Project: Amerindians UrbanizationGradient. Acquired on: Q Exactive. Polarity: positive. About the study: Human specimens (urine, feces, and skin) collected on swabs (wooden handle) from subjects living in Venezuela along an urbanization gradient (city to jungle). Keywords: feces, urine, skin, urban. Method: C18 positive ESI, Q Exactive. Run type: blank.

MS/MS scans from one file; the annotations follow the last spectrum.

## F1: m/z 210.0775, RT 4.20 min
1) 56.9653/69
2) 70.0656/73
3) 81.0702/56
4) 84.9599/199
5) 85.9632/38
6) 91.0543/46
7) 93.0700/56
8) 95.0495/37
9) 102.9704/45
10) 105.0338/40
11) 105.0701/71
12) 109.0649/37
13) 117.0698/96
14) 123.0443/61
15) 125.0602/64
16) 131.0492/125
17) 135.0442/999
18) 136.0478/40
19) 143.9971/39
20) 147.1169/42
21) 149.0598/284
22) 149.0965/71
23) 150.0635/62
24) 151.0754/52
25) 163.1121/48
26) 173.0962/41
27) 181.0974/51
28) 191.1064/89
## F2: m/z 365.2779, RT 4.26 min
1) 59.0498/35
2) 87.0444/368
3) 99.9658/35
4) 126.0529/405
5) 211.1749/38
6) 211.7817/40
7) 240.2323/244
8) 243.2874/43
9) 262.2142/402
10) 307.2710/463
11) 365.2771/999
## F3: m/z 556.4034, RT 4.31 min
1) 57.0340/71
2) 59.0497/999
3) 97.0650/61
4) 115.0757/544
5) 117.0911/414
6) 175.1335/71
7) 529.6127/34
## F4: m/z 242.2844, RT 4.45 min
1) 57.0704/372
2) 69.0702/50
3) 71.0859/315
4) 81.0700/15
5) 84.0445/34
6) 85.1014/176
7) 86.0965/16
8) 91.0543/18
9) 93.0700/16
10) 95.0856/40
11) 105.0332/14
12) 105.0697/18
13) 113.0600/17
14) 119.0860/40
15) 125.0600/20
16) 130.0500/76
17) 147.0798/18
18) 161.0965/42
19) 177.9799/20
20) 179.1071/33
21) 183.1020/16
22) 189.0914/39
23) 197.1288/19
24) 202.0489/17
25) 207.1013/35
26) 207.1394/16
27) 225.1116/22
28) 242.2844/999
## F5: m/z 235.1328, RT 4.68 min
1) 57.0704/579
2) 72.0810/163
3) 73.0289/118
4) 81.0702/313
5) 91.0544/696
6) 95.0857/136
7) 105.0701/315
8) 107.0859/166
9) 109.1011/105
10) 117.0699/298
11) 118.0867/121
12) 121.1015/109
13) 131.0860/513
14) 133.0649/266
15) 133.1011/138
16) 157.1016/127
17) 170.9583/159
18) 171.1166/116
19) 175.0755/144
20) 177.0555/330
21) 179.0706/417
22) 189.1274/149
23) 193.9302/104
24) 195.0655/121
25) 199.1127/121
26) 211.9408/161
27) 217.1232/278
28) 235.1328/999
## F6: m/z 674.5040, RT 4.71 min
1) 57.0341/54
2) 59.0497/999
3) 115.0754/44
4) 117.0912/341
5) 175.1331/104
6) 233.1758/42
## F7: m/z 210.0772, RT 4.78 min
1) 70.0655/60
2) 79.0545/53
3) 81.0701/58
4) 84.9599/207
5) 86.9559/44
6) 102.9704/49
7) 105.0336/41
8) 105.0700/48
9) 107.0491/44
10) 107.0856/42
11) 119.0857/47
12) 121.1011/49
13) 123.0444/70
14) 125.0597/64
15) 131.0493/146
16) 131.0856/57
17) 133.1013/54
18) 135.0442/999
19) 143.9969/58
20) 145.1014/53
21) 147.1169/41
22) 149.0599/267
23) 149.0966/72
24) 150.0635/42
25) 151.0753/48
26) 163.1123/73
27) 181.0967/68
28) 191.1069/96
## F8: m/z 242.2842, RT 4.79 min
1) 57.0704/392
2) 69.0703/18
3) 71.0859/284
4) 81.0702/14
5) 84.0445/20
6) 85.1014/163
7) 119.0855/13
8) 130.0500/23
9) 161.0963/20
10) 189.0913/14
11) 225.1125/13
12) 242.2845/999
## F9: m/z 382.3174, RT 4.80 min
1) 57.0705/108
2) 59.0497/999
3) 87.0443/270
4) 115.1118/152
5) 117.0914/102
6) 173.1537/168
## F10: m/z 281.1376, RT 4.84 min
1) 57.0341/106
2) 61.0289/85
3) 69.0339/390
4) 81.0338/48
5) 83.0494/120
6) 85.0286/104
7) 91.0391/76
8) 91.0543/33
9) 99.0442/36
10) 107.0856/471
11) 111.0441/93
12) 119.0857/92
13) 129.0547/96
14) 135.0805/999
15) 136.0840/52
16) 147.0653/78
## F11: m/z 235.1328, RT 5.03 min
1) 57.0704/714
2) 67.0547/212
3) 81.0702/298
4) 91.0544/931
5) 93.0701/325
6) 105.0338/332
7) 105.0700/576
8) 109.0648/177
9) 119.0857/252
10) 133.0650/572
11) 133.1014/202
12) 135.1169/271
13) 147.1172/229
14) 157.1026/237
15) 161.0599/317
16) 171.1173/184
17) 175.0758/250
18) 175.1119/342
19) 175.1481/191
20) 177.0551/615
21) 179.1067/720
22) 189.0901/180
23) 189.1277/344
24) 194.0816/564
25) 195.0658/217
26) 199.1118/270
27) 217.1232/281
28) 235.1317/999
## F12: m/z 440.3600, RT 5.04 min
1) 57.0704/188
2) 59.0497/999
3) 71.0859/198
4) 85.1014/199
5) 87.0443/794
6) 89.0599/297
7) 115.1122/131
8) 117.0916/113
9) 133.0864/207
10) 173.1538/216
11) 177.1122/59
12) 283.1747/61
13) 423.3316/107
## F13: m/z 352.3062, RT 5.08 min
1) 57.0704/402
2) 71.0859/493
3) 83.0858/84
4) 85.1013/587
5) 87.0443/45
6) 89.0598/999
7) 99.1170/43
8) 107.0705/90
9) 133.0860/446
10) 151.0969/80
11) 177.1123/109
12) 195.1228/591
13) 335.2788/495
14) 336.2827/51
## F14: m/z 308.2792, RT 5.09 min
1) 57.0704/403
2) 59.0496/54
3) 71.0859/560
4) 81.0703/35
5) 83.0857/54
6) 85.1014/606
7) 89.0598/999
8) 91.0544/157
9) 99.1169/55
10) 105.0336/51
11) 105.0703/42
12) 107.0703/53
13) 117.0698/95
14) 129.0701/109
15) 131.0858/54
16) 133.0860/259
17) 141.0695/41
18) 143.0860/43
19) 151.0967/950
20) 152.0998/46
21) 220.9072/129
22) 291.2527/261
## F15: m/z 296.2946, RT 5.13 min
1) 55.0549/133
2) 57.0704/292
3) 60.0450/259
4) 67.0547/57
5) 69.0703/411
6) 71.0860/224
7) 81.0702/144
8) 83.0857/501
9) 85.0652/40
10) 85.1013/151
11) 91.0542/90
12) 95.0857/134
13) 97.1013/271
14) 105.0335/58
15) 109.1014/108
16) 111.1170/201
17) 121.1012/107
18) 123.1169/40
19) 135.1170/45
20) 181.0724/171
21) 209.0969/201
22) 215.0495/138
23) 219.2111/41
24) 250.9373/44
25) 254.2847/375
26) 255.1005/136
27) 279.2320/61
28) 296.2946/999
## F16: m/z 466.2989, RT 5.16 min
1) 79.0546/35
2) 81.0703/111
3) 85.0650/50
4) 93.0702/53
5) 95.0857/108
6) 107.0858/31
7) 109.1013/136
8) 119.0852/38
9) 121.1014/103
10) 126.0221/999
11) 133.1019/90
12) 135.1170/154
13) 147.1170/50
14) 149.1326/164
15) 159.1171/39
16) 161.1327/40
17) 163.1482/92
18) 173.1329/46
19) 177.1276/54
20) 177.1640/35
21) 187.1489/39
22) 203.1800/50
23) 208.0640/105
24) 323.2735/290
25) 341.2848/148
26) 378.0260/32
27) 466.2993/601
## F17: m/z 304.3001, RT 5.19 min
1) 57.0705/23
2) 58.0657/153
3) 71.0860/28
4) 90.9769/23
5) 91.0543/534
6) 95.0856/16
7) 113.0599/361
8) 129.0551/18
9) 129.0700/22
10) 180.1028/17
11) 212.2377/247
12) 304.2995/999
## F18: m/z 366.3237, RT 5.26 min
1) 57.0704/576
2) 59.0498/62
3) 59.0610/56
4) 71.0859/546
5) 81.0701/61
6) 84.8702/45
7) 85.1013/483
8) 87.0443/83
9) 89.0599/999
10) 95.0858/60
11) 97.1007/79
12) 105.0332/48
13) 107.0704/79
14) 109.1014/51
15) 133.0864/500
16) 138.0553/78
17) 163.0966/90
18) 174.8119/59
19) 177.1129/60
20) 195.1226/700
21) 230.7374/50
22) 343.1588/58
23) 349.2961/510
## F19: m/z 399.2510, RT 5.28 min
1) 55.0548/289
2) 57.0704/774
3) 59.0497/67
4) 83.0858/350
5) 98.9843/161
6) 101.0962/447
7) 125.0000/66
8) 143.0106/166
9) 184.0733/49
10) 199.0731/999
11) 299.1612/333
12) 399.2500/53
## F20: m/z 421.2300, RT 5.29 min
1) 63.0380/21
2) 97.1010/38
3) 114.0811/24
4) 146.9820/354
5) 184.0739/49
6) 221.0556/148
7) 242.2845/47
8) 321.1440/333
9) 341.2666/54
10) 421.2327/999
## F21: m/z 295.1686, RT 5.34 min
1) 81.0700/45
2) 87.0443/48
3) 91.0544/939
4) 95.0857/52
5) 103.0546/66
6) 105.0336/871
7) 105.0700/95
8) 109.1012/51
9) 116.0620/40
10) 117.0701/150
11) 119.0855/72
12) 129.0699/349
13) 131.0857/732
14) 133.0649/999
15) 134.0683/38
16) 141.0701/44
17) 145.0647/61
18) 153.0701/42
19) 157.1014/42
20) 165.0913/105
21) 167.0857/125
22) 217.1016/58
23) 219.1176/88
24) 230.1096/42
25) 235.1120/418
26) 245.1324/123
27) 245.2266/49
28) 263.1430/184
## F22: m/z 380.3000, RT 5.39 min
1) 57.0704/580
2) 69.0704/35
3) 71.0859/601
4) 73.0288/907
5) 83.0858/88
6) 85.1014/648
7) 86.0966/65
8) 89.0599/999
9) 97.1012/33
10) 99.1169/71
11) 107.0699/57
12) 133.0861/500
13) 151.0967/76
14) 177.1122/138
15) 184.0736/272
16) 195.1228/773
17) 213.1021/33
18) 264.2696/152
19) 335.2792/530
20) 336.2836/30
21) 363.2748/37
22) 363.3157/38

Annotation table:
F1 (210.0775): The ion is C10H12NO4+.
Peaks: 151.0754 C9H11O2+ loss of CHNO2 | 149.0598 C9H9O2+ loss of CH3NO2 | 135.0442 C8H7O2+ loss of C2H5NO2 | 131.0492 C9H7O+ loss of CH5NO3 | 125.0602 C7H9O2+ loss of C3H3NO2 | 123.0443 C7H7O2+ loss of C3H5NO2 | 117.0698 C9H9+ loss of CH3NO4 | 105.0701 C8H9+ loss of C2H3NO4 | 93.0700 C7H9+ loss of C3H3NO4 | 91.0543 C7H7+ loss of C3H5NO4 | 81.0702 C6H9+ loss of C4H3NO4 | 70.0656 C4H8N+ loss of C6H4O4
F2 (365.2779): [M+Na]+ of C19H38N2O3: Lauramidopropyl betaine, CCCCCCCCCCCC(=O)NCCC[N+](C)(C)CC(=O)[O-], or an isomer much like it.
Peaks: 365.2771 C19H38N2NaO3+ (precursor) | 307.2710 C17H36N2NaO+ loss of C2H2O2 | 262.2142 C15H29NNaO+ loss of C4H9NO2 | 240.2323 C15H30NO+ loss of C4H8NNaO2 | 126.0529 C4H9NNaO2+ | 87.0444 C4H7O2+ | 59.0498 C3H7O+
Candidates for C19H38N2O3 [M+Na]+, with the chance of each: Lauramidopropyl betaine, CCCCCCCCCCCC(=O)NCCC[N+](C)(C)CC(=O)[O-], p=0.91 | none of these, p=0.09
F3 (556.4034): Ion C27H58NO10+, likely [M+NH4]+ of C27H54O10; structure open. Likely class: Organooxygen compounds.
Peaks: 175.1335 C9H19O3+ | 117.0911 C6H13O2+ | 115.0757 C6H11O2+ | 97.0650 C6H9O+ | 59.0497 C3H7O+ | 57.0340 C3H5O+
Candidates for C27H54O10 [M+NH4]+, with the chance of each: CC(O)COC(C)COC(C)COC(C)COC(C)COC(C)COC(C)COC(C)COCC1CO1 (in silico), p=0.11 | CC(CO)OCC(C)OCC(C)OCC(C)OCC(C)OCC(C)OCC(C)OCC(C)OCC1CO1 (in silico), p=0.03 | none of these, p=0.86
F4 (242.2844): The ion is C16H36N+.
Peaks: 242.2844 C16H36N+ (precursor) | 86.0965 C5H12N+ loss of C11H24 | 85.1014 C6H13+ loss of C10H23N | 71.0859 C5H11+ loss of C11H25N | 69.0702 C5H9+ loss of C11H27N | 57.0704 C4H9+ loss of C12H27N
F5 (235.1328): The ion is C14H19O3+.
Peaks: 235.1328 C14H19O3+ (precursor) | 217.1232 C14H17O2+ loss of H2O | 199.1127 C14H15O+ loss of 2 H2O | 189.1274 C13H17O+ loss of CH2O2 | 179.0706 C10H11O3+ loss of C4H8 | 177.0555 C10H9O3+ loss of C4H10 | 175.0755 C11H11O2+ loss of C3H8O | 171.1166 C13H15+ loss of CH2O2 + H2O | 157.1016 C12H13+ loss of C2H6O3 | 133.1011 C10H13+ loss of C4H6O3 | 133.0649 C9H9O+ loss of C5H10O2 | 131.0860 C10H11+ loss of C4H8O3 | 121.1015 C9H13+ loss of C5H6O3 | 117.0699 C9H9+ loss of C5H10O3 | 109.1011 C8H13+ loss of C6H6O3 | 107.0859 C8H11+ loss of C6H8O3 | 105.0701 C8H9+ loss of C6H10O3 | 95.0857 C7H11+ loss of C7H8O3 | 91.0544 C7H7+ loss of C7H12O3 | 81.0702 C6H9+ loss of C8H10O3 | 73.0289 C3H5O2+ loss of C11H14O | 57.0704 C4H9+ loss of C10H10O3
F6 (674.5040): PPG (11), CC(O)COC(C)COC(C)COC(C)COC(C)COC(C)COC(C)COC(C)COC(C)COC(C)COC(C)CO; C33H68O12, [M+NH4]+. No standard was run.
Peaks: 233.1758 C12H25O4+ | 175.1331 C9H19O3+ | 117.0912 C6H13O2+ | 115.0754 C6H11O2+ | 59.0497 C3H7O+ | 57.0341 C3H5O+
Candidates for C33H68O12 [M+NH4]+, with the chance of each: PPG (11), CC(O)COC(C)COC(C)COC(C)COC(C)COC(C)COC(C)COC(C)COC(C)COC(C)COC(C)CO, p=0.94 | none of these, p=0.06
F7 (210.0772): The ion is C10H12NO4+.
Peaks: 151.0753 C9H11O2+ loss of CHNO2 | 149.0599 C9H9O2+ loss of CH3NO2 | 135.0442 C8H7O2+ loss of C2H5NO2 | 131.0493 C9H7O+ loss of CH5NO3 | 125.0597 C7H9O2+ loss of C3H3NO2 | 123.0444 C7H7O2+ loss of C3H5NO2 | 119.0857 C9H11+ loss of CHNO4 | 107.0856 C8H11+ loss of C2HNO4 | 107.0491 C7H7O+ loss of C3H5NO3 | 105.0700 C8H9+ loss of C2H3NO4 | 105.0336 C7H5O+ loss of C3H7NO3 | 81.0701 C6H9+ loss of C4H3NO4 | 79.0545 C6H7+ loss of C4H5NO4 | 70.0655 C4H8N+ loss of C6H4O4
F8 (242.2842): The ion is C16H36N+.
Peaks: 242.2845 C16H36N+ (precursor) | 85.1014 C6H13+ loss of C10H23N | 71.0859 C5H11+ loss of C11H25N | 69.0703 C5H9+ loss of C11H27N | 57.0704 C4H9+ loss of C12H27N
F9 (382.3174): Ion C19H44NO6+, likely [M+NH4]+ of C19H40O6; structure open.
Peaks: 173.1537 C10H21O2+ | 117.0914 C6H13O2+ | 115.1118 C7H15O+ | 87.0443 C4H7O2+ | 59.0497 C3H7O+ | 57.0705 C4H9+
Candidates for C19H40O6 [M+NH4]+, with the chance of each: 5,8,11,14-tetramethyl-4,7,10,13,16-pentaoxaicosan-2-ol, CCCCOCC(C)OCC(C)OCC(C)OCC(C)OCC(C)O, p=0.21 | CCCCOC(C)COC(C)COC(C)COC(C)COC(C)CO, p=0.10 | CC(C)COC(C)COC(C)COC(C)COC(C)COC(C)CO, p=0.06 | none of these, p=0.63
F10 (281.1376): The ion is C15H21O5+.
Peaks: 147.0653 C6H11O4+ loss of C9H10O | 135.0805 C9H11O+ loss of C6H10O4 | 129.0547 C6H9O3+ loss of C9H12O2 | 119.0857 C9H11+ loss of C6H10O5 | 111.0441 C6H7O2+ loss of C9H14O3 | 107.0856 C8H11+ loss of C7H10O5 | 91.0391 C3H7O3+ loss of C12H14O2 | 85.0286 C4H5O2+ loss of C11H16O3 | 83.0494 C5H7O+ loss of C10H14O4 | 81.0338 C5H5O+ | 69.0339 C4H5O+ | 61.0289 C2H5O2+ | 57.0341 C3H5O+
Candidates for C15H22O6 [M+H-H2O]+, with the chance of each: Cc1ccc(C2OC(CO)C(O)C(C(O)CO)O2)cc1C, p=0.27 | Cc1ccc(C2OCC(O)C(C(O)C(O)CO)O2)cc1C, p=0.09 | Cc1ccc(C2OCC(O)C(C(O)C(O)CO)O2)c(C)c1, p=0.07 | none of these, p=0.57
F11 (235.1328): The ion is C14H19O3+.
Peaks: 235.1317 C14H19O3+ (precursor) | 217.1232 C14H17O2+ loss of H2O | 199.1118 C14H15O+ loss of 2 H2O | 189.1277 C13H17O+ loss of CH2O2 | 179.1067 C11H15O2+ loss of C3H4O | 177.0551 C10H9O3+ loss of C4H10 | 175.1119 C12H15O+ loss of C2H4O2 | 175.0758 C11H11O2+ loss of C3H8O | 171.1173 C13H15+ loss of CH2O2 + H2O | 161.0599 C10H9O2+ loss of C4H10O | 147.1172 C11H15+ loss of C3H4O3 | 135.1169 C10H15+ loss of C4H4O3 | 133.1014 C10H13+ loss of C4H6O3 | 133.0650 C9H9O+ loss of C5H10O2 | 119.0857 C9H11+ loss of C5H8O3 | 109.0648 C7H9O+ loss of C7H10O2 | 105.0700 C8H9+ loss of C6H10O3 | 105.0338 C7H5O+ loss of C7H14O2 | 93.0701 C7H9+ loss of C7H10O3 | 91.0544 C7H7+ loss of C7H12O3 | 81.0702 C6H9+ loss of C8H10O3 | 67.0547 C5H7+ loss of C9H12O3 | 57.0704 C4H9+ loss of C10H10O3
F12 (440.3600): Ion C22H50NO7+, likely [M+NH4]+ of C22H46O7; structure open.
Peaks: 423.3316 C22H47O7+ loss of NH3 | 283.1747 C12H27O7+ loss of C10H23N | 177.1122 C8H17O4+ | 173.1538 C10H21O2+ | 133.0864 C6H13O3+ | 117.0916 C6H13O2+ | 115.1122 C7H15O+ | 89.0599 C4H9O2+ | 87.0443 C4H7O2+ | 85.1014 C6H13+ | 71.0859 C5H11+ | 59.0497 C3H7O+ | 57.0704 C4H9+
Candidates for C22H46O7 [M+NH4]+, with the chance of each: CCCCCCCCCCOCCOCCOCCOCCOCCOCCO, p=0.44 | CC(C)CCCCCCCOCCOCCOCCOCCOCCOCCO, p=0.07 | none of these, p=0.49
F13 (352.3062): Ion C18H42NO5+, likely [M+NH4]+ of C18H38O5; structure open.
Peaks: 335.2788 C18H39O5+ loss of NH3 | 195.1228 C8H19O5+ loss of C10H23N | 151.0969 C6H15O4+ | 107.0705 C4H11O3+ | 99.1170 C7H15+ | 87.0443 C4H7O2+ | 85.1013 C6H13+ | 83.0858 C6H11+ | 71.0859 C5H11+ | 57.0704 C4H9+
Candidates for C18H38O5 [M+NH4]+, with the chance of each: 2-[2-[2-(2-decoxyethoxy)ethoxy]ethoxy]ethanol, CCCCCCCCCCOCCOCCOCCOCCO, p=0.37 | 2-[2-[2-[2-(8-methylnonoxy)ethoxy]ethoxy]ethoxy]ethanol, CC(C)CCCCCCCOCCOCCOCCOCCO, p=0.05 | none of these, p=0.58
F14 (308.2792): Ion C16H38NO4+, likely [M+NH4]+ of C16H34O4; structure open.
Peaks: 291.2527 C16H35O4+ loss of NH3 | 151.0967 C6H15O4+ loss of C10H23N | 107.0703 C4H11O3+ | 105.0703 C8H9+ | 99.1169 C7H15+ | 91.0544 C7H7+ | 85.1014 C6H13+ | 83.0857 C6H11+ | 71.0859 C5H11+ | 59.0496 C3H7O+ | 57.0704 C4H9+
Candidates for C16H34O4 [M+NH4]+, with the chance of each: 2-[2-(2-decoxyethoxy)ethoxy]ethanol, CCCCCCCCCCOCCOCCOCCO, p=0.49 | 2-[2-[2-(8-methylnonoxy)ethoxy]ethoxy]ethanol, CC(C)CCCCCCCOCCOCCOCCO, p=0.14 | 2-[2-[2-(3-methylnonoxy)ethoxy]ethoxy]ethanol, CCCCCCC(C)CCOCCOCCOCCO, p=0.06 | 2-[2-[2-(7-methylnonoxy)ethoxy]ethoxy]ethanol, CCC(C)CCCCCCOCCOCCOCCO, p=0.04 | none of these, p=0.27
F15 (296.2946): The ion is C19H38NO+.
Peaks: 296.2946 C19H38NO+ (precursor) | 254.2847 C17H36N+ loss of C2H2O | 219.2111 C16H27+ loss of C3H11NO | 135.1170 C10H15+ loss of C9H23NO | 123.1169 C9H15+ loss of C10H23NO | 121.1012 C9H13+ loss of C10H25NO | 111.1170 C8H15+ loss of C11H23NO | 109.1014 C8H13+ loss of C11H25NO | 97.1013 C7H13+ loss of C12H25NO | 95.0857 C7H11+ | 91.0542 C7H7+ | 85.1013 C6H13+ | 85.0652 C5H9O+ | 83.0857 C6H11+ | 81.0702 C6H9+ | 71.0860 C5H11+ | 69.0703 C5H9+ | 67.0547 C5H7+ | 60.0450 C2H6NO+ | 57.0704 C4H9+ | 55.0549 C4H7+
F16 (466.2989): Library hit: Taurolithocholic acid; C26H45NO5S; [M+H-H2O]+; CC(CCC(=O)NCCS(=O)(=O)O)C1CCC2C3CCC4CC(O)CCC4(C)C3CCC12C. Could also be (((7b)-7-hydroxy-24-oxocholan-24-yl)amino)ethanesulfonic acid (CC(CCC(=O)NCCS(=O)(=O)O)C1CCC2C3C(O)CC4CCCCC4(C)C3CCC12C).
Peaks: 466.2993 C26H44NO4S+ (precursor) | 341.2848 C24H37O+ loss of C2H7NO3S | 323.2735 C24H35+ loss of C2H9NO4S | 208.0640 C7H14NO4S+ | 203.1800 C15H23+ | 187.1489 C14H19+ | 177.1640 C13H21+ | 177.1276 C12H17O+ | 173.1329 C13H17+ | 163.1482 C12H19+ | 161.1327 C12H17+ | 159.1171 C12H15+ | 149.1326 C11H17+ | 147.1170 C11H15+ | 135.1170 C10H15+ | 133.1019 C10H13+ | 126.0221 C2H8NO3S+ | 121.1014 C9H13+ | 119.0852 C9H11+ | 109.1013 C8H13+ | 107.0858 C8H11+ | 95.0857 C7H11+ | 93.0702 C7H9+ | 81.0703 C6H9+
F17 (304.3001): [M]+ of C21H38N: Benzododecinium, CCCCCCCCCCCC[N+](C)(C)Cc1ccccc1, or an isomer much like it.
Peaks: 304.2995 C21H38N+ (precursor) | 212.2377 C14H30N+ loss of C7H8 | 91.0543 C7H7+ | 71.0860 C5H11+ | 58.0657 C3H8N+ | 57.0705 C4H9+
Candidates for C21H38N [M]+, with the chance of each: Benzododecinium, CCCCCCCCCCCC[N+](C)(C)Cc1ccccc1, p=0.96 | none of these, p=0.04
F18 (366.3237): Ion C19H44NO5+, likely [M+NH4]+ of C19H40O5; structure open. Likely class: Organooxygen compounds.
Peaks: 349.2961 C19H41O5+ loss of NH3 | 195.1226 C8H19O5+ loss of C11H25N | 163.0966 C7H15O4+ | 109.1014 C8H13+ | 107.0704 C4H11O3+ | 97.1007 C7H13+ | 95.0858 C7H11+ | 87.0443 C4H7O2+ | 85.1013 C6H13+ | 81.0701 C6H9+ | 71.0859 C5H11+ | 59.0498 C3H7O+ | 57.0704 C4H9+
Candidates for C19H40O5 [M+NH4]+, with the chance of each: 2-[2-[2-(2-undecoxyethoxy)ethoxy]ethoxy]ethanol, CCCCCCCCCCCOCCOCCOCCOCCO, p=0.50 | 2-[2-[2-[2-(9-methyldecoxy)ethoxy]ethoxy]ethoxy]ethanol, CC(C)CCCCCCCCOCCOCCOCCOCCO, p=0.04 | none of these, p=0.46
F19 (399.2510): Tri(butoxyethyl)phosphate, CCCCOCCOP(=O)(OCCOCCCC)OCCOCCCC; C18H39O7P, [M+H]+. No standard was run.
Peaks: 399.2500 C18H40O7P+ (precursor) | 299.1612 C12H28O6P+ (*OP(=O)(OCCOCCCC)OCCOCCCC) | 199.0731 C6H16O5P+ | 143.0106 C2H8O5P+ | 125.0000 C2H6O4P+ | 101.0962 C6H13O+ (*CCOCCCC) | 98.9843 H4O4P+ | 83.0858 C6H11+ | 59.0497 C3H7O+ | 57.0704 C4H9+ (*CCCC) | 55.0548 C4H7+
Candidates for C18H39O7P [M+H]+, with the chance of each: Tri(butoxyethyl)phosphate, CCCCOCCOP(=O)(OCCOCCCC)OCCOCCCC, p=0.97 | none of these, p=0.03
F20 (421.2300): Ion C18H39NaO7P+, likely [M+Na]+ of C18H39O7P; structure open.
Peaks: 421.2327 C18H39NaO7P+ (precursor) | 341.2666 C18H38NaO4+ loss of HPO3 | 321.1440 C12H27NaO6P+ loss of C6H12O | 221.0556 C6H15NaO5P+ | 184.0739 C9H12O4+• | 146.9820 C2H5NaO4P+ | 97.1010 C7H13+
Candidates for C18H39O7P [M+Na]+, with the chance of each: Tri(butoxyethyl)phosphate, CCCCOCCOP(=O)(OCCOCCCC)OCCOCCCC, p=0.17 | none of these, p=0.83
F21 (295.1686): Ion C20H23O2+, likely [M+H]+ of C20H22O2; structure open.
Peaks: 263.1430 C19H19O+ loss of CH4O | 245.1324 C19H17+ loss of CH6O2 | 235.1120 C17H15O+ loss of C3H8O | 219.1176 C17H15+ loss of C3H8O2 | 217.1016 C17H13+ loss of C3H10O2 | 167.0857 C13H11+ loss of C7H12O2 | 165.0913 C10H13O2+ loss of C10H10 | 157.1014 C12H13+ loss of C8H10O2 | 153.0701 C12H9+ loss of C8H14O2 | 145.0647 C10H9O+ loss of C10H14O | 141.0701 C11H9+ loss of C9H14O2 | 133.0649 C9H9O+ loss of C11H14O | 131.0857 C10H11+ loss of C10H12O2 | 129.0699 C10H9+ loss of C10H14O2 | 119.0855 C9H11+ loss of C11H12O2 | 117.0701 C9H9+ loss of C11H14O2 | 109.1012 C8H13+ loss of C12H10O2 | 105.0700 C8H9+ loss of C12H14O2 | 105.0336 C7H5O+ loss of C13H18O | 103.0546 C8H7+ loss of C12H16O2 | 95.0857 C7H11+ | 91.0544 C7H7+ | 87.0443 C4H7O2+ | 81.0700 C6H9+
F22 (380.3000): Ion C19H42NO6+, likely [M+NH4]+ of C19H38O6; structure open.
Peaks: 335.2792 C18H39O5+ loss of CH3NO | 264.2696 C18H34N+ loss of CH8O6 | 195.1228 C8H19O5+ loss of C11H23NO | 177.1122 C8H17O4+ | 151.0967 C6H15O4+ | 133.0861 C6H13O3+ | 107.0699 C4H11O3+ | 99.1169 C7H15+ | 89.0599 C4H9O2+ | 85.1014 C6H13+ | 83.0858 C6H11+ | 73.0288 C3H5O2+ | 71.0859 C5H11+ | 57.0704 C4H9+
Candidates for C19H38O6 [M+NH4]+, with the chance of each: CCCCCCCCCCOCCOCCOCCOCCOC=O (in silico), p=0.18 | none of these, p=0.82
